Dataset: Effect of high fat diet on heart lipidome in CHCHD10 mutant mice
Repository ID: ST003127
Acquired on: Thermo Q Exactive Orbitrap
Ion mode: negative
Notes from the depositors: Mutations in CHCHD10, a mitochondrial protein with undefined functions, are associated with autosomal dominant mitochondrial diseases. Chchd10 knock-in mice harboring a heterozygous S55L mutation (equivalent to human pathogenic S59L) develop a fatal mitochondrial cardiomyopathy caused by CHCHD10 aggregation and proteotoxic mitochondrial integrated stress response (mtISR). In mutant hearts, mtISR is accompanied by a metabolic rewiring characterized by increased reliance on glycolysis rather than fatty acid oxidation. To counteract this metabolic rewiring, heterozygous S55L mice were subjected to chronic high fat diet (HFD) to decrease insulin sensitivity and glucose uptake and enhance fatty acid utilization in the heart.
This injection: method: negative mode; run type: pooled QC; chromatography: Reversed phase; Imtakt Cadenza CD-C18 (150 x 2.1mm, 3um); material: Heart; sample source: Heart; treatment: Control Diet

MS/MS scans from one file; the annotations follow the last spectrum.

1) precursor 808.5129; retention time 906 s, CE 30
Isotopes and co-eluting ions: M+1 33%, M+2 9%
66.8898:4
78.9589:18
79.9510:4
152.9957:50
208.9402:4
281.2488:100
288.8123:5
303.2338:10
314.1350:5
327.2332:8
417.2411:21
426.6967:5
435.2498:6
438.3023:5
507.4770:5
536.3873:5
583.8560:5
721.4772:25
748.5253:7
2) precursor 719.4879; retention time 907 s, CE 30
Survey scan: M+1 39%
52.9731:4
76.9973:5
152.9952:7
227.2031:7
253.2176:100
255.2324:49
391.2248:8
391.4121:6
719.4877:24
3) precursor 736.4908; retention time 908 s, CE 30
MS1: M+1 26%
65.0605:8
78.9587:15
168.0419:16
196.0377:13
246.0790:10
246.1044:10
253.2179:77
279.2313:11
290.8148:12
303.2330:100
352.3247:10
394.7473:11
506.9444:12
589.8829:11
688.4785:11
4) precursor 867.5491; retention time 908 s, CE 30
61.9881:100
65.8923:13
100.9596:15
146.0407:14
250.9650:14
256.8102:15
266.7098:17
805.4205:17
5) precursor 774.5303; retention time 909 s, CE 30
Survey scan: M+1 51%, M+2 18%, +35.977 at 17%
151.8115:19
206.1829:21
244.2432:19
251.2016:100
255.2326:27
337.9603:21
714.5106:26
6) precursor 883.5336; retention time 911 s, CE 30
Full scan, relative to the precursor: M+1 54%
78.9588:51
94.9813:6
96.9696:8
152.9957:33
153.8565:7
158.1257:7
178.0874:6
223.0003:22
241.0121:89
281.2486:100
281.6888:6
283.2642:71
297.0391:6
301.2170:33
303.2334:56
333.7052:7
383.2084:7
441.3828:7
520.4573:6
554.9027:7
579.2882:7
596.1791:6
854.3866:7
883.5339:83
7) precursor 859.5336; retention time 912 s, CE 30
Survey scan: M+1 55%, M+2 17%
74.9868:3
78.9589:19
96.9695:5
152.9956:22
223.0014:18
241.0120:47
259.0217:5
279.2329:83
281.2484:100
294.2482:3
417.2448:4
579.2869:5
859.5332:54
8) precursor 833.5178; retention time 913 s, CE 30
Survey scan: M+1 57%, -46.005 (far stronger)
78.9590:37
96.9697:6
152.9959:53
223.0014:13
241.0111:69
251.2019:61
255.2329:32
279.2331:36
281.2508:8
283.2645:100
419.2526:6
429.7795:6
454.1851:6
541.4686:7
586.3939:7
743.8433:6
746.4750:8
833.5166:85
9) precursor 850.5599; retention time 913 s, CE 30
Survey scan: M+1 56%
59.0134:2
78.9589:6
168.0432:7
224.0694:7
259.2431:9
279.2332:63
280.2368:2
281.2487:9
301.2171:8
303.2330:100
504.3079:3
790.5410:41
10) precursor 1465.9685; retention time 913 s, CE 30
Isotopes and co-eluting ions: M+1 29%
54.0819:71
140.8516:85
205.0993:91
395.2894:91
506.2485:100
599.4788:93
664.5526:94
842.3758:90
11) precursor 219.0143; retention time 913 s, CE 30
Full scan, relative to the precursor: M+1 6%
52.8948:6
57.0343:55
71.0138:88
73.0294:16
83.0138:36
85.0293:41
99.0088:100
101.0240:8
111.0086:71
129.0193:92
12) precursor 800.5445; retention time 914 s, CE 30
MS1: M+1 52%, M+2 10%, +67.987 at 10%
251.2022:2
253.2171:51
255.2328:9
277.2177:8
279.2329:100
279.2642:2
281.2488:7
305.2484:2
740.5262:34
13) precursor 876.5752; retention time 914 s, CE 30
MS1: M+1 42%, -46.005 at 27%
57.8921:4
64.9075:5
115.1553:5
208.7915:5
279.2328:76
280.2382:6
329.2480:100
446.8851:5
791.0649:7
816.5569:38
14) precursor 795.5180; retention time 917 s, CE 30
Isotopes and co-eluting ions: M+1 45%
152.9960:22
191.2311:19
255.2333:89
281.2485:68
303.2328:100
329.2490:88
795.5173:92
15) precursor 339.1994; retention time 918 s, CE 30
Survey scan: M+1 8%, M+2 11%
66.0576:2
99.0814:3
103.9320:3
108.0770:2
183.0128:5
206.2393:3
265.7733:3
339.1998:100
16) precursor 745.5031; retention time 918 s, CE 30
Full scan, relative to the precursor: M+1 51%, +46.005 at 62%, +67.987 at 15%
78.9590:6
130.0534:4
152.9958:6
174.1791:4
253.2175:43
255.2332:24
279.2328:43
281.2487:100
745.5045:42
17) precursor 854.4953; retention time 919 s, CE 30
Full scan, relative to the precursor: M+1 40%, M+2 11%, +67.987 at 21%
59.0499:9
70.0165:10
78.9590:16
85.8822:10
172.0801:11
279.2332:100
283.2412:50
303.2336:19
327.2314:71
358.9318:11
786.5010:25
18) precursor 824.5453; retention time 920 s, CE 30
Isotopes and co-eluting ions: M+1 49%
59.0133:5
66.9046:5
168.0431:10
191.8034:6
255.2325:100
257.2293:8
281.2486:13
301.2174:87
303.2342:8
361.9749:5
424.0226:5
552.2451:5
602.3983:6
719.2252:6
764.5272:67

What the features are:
1 (808.5129): phosphatidylserine; PS 18:1_20:4; C44H76NO10P; [M-H]-.
Peak assignments: m/z 78.9589 O3P-; m/z 152.9957 C3H6O5P-; m/z 281.2488 C18H33O2-; m/z 303.2338 C20H31O2-; m/z 327.2332 C22H31O2-; m/z 417.2411 C21H38O6P-; m/z 438.3023 C28H40NO3-; m/z 507.4770 C33H63O3-; m/z 536.3873 C31H55NO4P-
2 (719.4879): Level 3: PG 16:0_16:1 | C38H73O10P | [M-H]-.
Peak assignments: m/z 152.9952 C3H6O5P-; m/z 253.2176 C16H29O2-; m/z 255.2324 C16H31O2-; m/z 391.2248 C19H36O6P-; m/z 719.4877 precursor
3 (736.4908): Level 3: PE 16:1_20:4 | C41H72NO8P | [M-H]-. Chain lengths come from the fragments; sn-positions and double-bond positions are open.
Peak assignments: m/z 78.9587 O3P-; m/z 168.0419 C8H8O4-•; m/z 196.0377 C5H11NO5P-; m/z 253.2179 C16H29O2-; m/z 303.2330 C20H31O2-
4 (867.5491): No confident match or formula.
5 (774.5303): phosphatidylcholine; PC 16:0_16:2; C40H76NO8P; [M+HCOO]-. Chain lengths come from the fragments; sn-positions and double-bond positions are open.
Peak assignments: m/z 251.2016 C16H27O2-; m/z 255.2326 C16H31O2-
6 (883.5336): Fragments are those of a phosphatidylinositol. Mass fits PI 38:5, C47H81O13P, as [M-H]-.
Peak assignments: m/z 78.9588 O3P-; m/z 96.9696 H2O4P-; m/z 152.9957 C3H6O5P-; m/z 223.0003 C6H8O7P-; m/z 241.0121 C6H10O8P-; m/z 281.2486 C18H33O2-; m/z 283.2642 C18H35O2-; m/z 301.2170 C20H29O2-; m/z 303.2334 C20H31O2-; m/z 383.2084 C20H31O7-; m/z 883.5339 precursor
7 (859.5336): Lipid: PI 18:1_18:2 (C45H81O13P, [M-H]-).
Peak assignments: m/z 78.9589 O3P-; m/z 96.9695 H2O4P-; m/z 152.9956 C3H6O5P-; m/z 223.0014 C6H8O7P-; m/z 241.0120 C6H10O8P-; m/z 259.0217 C6H12O9P-; m/z 279.2329 C18H31O2-; m/z 281.2484 C18H33O2-; m/z 859.5332 precursor
8 (833.5178): Level 3: PI 34:2 | C43H79O13P | [M-H]-.
Peak assignments: m/z 78.9590 O3P-; m/z 96.9697 H2O4P-; m/z 152.9959 C3H6O5P-; m/z 223.0014 C6H8O7P-; m/z 241.0111 C6H10O8P-; m/z 251.2019 C16H27O2-; m/z 255.2329 C16H31O2-; m/z 279.2331 C18H31O2-; m/z 283.2645 C18H35O2-; m/z 833.5166 precursor
9 (850.5599): Head-group and chain ions give phosphatidylcholine: PC 18:2_20:4, C46H80NO8P, [M+HCOO]-.
Peak assignments: m/z 78.9589 O3P-; m/z 168.0432 C4H11NO4P-; m/z 224.0694 C7H15NO5P-; m/z 259.2431 C19H31-; m/z 279.2332 C18H31O2-; m/z 281.2487 C18H33O2-; m/z 301.2171 C20H29O2-; m/z 303.2330 C20H31O2-; m/z 790.5410 C45H77NO8P-
10 (1465.9685): Not annotated.
11 (219.0143): The ion is C7H7O8-.
Peak assignments: m/z 57.0343 C3H5O-; m/z 71.0138 C3H3O2-; m/z 73.0294 C3H5O2-; m/z 83.0138 C4H3O2-; m/z 85.0293 C4H5O2-; m/z 99.0088 C4H3O3-; m/z 101.0240 C4H5O3-; m/z 111.0086 C5H3O3-; m/z 129.0193 C5H5O4-
12 (800.5445): Lipid: PC 16:1_18:2 (C42H78NO8P, [M+HCOO]-). Chain lengths come from the fragments; sn-positions and double-bond positions are open.
Peak assignments: m/z 253.2171 C16H29O2-; m/z 255.2328 C16H31O2-; m/z 277.2177 C18H29O2-; m/z 279.2329 C18H31O2-; m/z 281.2488 C18H33O2-
13 (876.5752): Fragments are those of a phosphatidylcholine. Mass fits PC 18:2_22:5, C48H82NO8P, as [M+HCOO]-.
Peak assignments: m/z 279.2328 C18H31O2-; m/z 329.2480 C22H33O2-; m/z 816.5569 C47H79NO8P-
14 (795.5180): Fragments are those of a phosphatidylglycerol (or its isomer BMP). Mass fits PG 38:5, C44H77O10P, as [M-H]-.
Peak assignments: m/z 152.9960 C3H6O5P-; m/z 255.2333 C16H31O2-; m/z 281.2485 C18H33O2-; m/z 303.2328 C20H31O2-; m/z 329.2490 C22H33O2-; m/z 795.5173 precursor
15 (339.1994): Not annotated.
16 (745.5031): Level 3: PG 34:2 | C40H75O10P | [M-H]-. Sum composition; the individual chains are not resolved.
Peak assignments: m/z 78.9590 O3P-; m/z 152.9958 C3H6O5P-; m/z 253.2175 C16H29O2-; m/z 255.2332 C16H31O2-; m/z 279.2328 C18H31O2-; m/z 281.2487 C18H33O2-; m/z 745.5045 precursor
17 (854.4953): [M-H+HCOONa]- of PE 40:8, C45H74NO8P. Another ion of the same compound would help confirm this.
Peak assignments: m/z 59.0499 C3H7O-; m/z 78.9590 O3P-; m/z 279.2332 C18H31O2-; m/z 303.2336 C20H31O2-
18 (824.5453): PC 16:0_20:5, C44H78NO8P, [M+HCOO]-; phosphatidylcholine by its class-specific fragments.
Peak assignments: m/z 59.0133 C2H3O2-; m/z 168.0431 C4H11NO4P-; m/z 255.2325 C16H31O2-; m/z 281.2486 C18H33O2-; m/z 301.2174 C20H29O2-; m/z 602.3983 C35H57NO5P-
